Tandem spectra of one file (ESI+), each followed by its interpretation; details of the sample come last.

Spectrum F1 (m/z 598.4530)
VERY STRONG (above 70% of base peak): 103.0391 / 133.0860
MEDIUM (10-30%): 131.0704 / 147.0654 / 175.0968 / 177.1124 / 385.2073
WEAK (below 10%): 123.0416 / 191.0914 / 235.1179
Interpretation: Assigned ions: 177.1124 C8H17O4+, 133.0860 C6H13O3+, 103.0391 C4H7O3+. C30H64NO10+; most likely C30H60O10 as [M+NH4]+. No structure assigned. Estimated probability 0.90. Elutes at 492 s.
Chance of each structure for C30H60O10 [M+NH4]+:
CCCCCCCCCCCCCCOCCOCCOCCOCCOCCOCCOCCOCC(=O)O (0.13)
CCCCCCCCCCCCCCOC(=O)COCCOCCOCCOCCOCCOCCOCCO (in silico) (0.06)
CCCCCCCCCCOCCOCCOCCOCCOCCOCCOCCOCC(=O)OC(C)(C)C (0.05)
not listed (0.76)

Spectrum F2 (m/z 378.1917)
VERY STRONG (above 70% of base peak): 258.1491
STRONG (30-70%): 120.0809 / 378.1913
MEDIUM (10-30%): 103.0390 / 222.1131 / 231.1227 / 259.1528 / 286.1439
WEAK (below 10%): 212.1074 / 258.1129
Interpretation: Fragments: 286.1439 C17H20NO3+, 258.1491 C16H20NO2+. Ion formula C20H28NO6+; adduct and structure open. Likely class: Carboxylic acids and derivatives. Estimated probability 0.99. Elutes at 252 s.

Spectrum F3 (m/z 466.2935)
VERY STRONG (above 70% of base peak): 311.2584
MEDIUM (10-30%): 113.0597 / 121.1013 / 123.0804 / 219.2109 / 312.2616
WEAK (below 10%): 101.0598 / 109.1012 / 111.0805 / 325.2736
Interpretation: Fragments: 311.2584 C19H35O3+, 219.2109 C16H27+, 123.0804 C8H11O+, 113.0597 C6H9O2+. Ion formula C22H45NO7P+; adduct and structure open. Estimated probability 0.95. Elutes at 422 s.

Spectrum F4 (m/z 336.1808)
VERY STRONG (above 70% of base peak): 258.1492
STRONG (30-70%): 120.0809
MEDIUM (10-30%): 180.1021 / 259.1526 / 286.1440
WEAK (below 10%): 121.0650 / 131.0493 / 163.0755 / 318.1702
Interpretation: Main product ions: 318.1702 C18H24NO4+, 286.1440 C17H20NO3+, 258.1492 C16H20NO2+, 180.1021 C10H14NO2+. C18H26NO5+; most likely C18H25NO5 as [M+H]+. No structure assigned. Likely class: Carboxylic acids and derivatives. Estimated probability 0.99. Elutes at 316 s.
Chance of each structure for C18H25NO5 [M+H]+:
COC(=O)C(Cc1ccccc1)NC(=O)C(CC(=O)O)CC(C)C (in silico) (0.14)
not listed (0.86)

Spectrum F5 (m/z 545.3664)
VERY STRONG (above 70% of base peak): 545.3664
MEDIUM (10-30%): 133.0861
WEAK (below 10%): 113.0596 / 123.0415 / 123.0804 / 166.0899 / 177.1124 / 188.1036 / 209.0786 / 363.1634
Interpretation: C27H54NaO9+; most likely C27H54O9 as [M+Na]+. No structure assigned. This ion alone may not settle the call. Estimated probability 0.92. Elutes at 481 s.

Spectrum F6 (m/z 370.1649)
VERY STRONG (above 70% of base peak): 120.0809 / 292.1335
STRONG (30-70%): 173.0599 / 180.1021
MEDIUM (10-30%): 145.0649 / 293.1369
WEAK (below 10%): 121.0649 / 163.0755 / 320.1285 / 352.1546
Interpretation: Main product ions: 352.1546 C21H22NO4+, 320.1285 C20H18NO3+, 292.1335 C19H18NO2+, 180.1021 C10H14NO2+, 173.0599 C11H9O2+, 145.0649 C10H9O+. Ion formula C21H24NO5+; adduct and structure open. Likely class: Carboxylic acids and derivatives. Estimated probability 1.00. Elutes at 333 s.

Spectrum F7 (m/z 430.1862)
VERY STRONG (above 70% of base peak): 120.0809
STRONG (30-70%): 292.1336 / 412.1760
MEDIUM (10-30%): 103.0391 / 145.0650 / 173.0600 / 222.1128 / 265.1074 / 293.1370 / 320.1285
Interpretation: Assigned ions: 412.1760 C23H26NO6+, 292.1336 C19H18NO2+. C23H28NO7+; most likely C23H27NO7 as [M+H]+. No structure assigned. Estimated probability 1.00. Elutes at 279 s.

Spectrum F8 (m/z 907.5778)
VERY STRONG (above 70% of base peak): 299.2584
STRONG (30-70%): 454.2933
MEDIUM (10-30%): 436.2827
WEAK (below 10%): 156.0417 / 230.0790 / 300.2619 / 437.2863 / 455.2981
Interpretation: Fragments: 454.2933 C21H45NO7P+, 436.2827 C21H43NO6P+, 299.2584 C18H35O3+. Ion formula C42H89N2O14P2+; adduct and structure open. Likely class: Glycerophospholipids. Estimated probability 0.90. Elutes at 418 s.
Chance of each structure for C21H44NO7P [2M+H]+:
CCCCCCCCCCCCCCC(=O)OCC(O)COP(=O)(O)OCCNC (in silico) (0.17)
CCC(C)CCCCCCCCCCC(=O)OCC(O)COP(=O)(O)OCCNC (0.14)
not listed (0.69)

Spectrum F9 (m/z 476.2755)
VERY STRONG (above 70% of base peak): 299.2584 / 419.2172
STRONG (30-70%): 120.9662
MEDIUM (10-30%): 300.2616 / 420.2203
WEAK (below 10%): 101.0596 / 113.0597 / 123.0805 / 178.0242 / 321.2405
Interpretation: Fragments: 419.2172 C18H37NaO7P+, 299.2584 C18H35O3+. C21H44NNaO7P+; most likely C21H44NO7P as [M+Na]+. No structure assigned. Likely class: Glycerophospholipids. Estimated probability 0.97. Elutes at 411 s.
Chance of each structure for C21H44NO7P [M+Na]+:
CCC(C)CCCCCCCCCCC(=O)OCC(O)COP(=O)(O)OCCNC (0.29)
CCCCCCCCCCCCCCC(=O)OCC(O)COP(=O)(O)OCCNC (in silico) (0.13)
not listed (0.58)

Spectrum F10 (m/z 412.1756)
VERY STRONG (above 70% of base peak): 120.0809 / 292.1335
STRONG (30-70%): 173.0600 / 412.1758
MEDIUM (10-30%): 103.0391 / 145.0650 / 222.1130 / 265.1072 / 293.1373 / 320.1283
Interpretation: Peaks explained: 292.1335 C19H18NO2+, 173.0600 C11H9O2+. Ion formula C23H26NO6+; adduct and structure open. Estimated probability 0.91. Elutes at 265 s.

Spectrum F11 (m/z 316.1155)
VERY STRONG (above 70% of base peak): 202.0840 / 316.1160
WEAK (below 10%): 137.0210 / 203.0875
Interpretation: C15H19NNaO5+; most likely C15H19NO5 as [M+Na]+. No structure assigned. Estimated probability 0.97. Elutes at 236 s.

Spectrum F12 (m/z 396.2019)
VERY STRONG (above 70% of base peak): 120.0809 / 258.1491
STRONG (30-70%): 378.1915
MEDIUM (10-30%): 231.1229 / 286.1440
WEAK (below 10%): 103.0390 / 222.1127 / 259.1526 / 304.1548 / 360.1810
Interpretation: Fragments: 378.1915 C20H28NO6+, 286.1440 C17H20NO3+, 258.1491 C16H20NO2+, 231.1229 C11H19O5+. C20H30NO7+; most likely C20H29NO7 as [M+H]+. No structure assigned. Likely class: Carboxylic acids and derivatives. Estimated probability 1.00. Elutes at 253 s.

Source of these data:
Organism: Variovorax sp. OV700
Mass spectrometer: Q Exactive
Sample metadata: extract: methanol-water (1:1); method: C18 reverse phase, positive mode, Q Exactive; material: culture supernatant; medium: R2A; strain: Variovorax sp. OV700
Project: Populus trees 153 microbial isolates
Keywords: Populus tree, Plant-microbiome
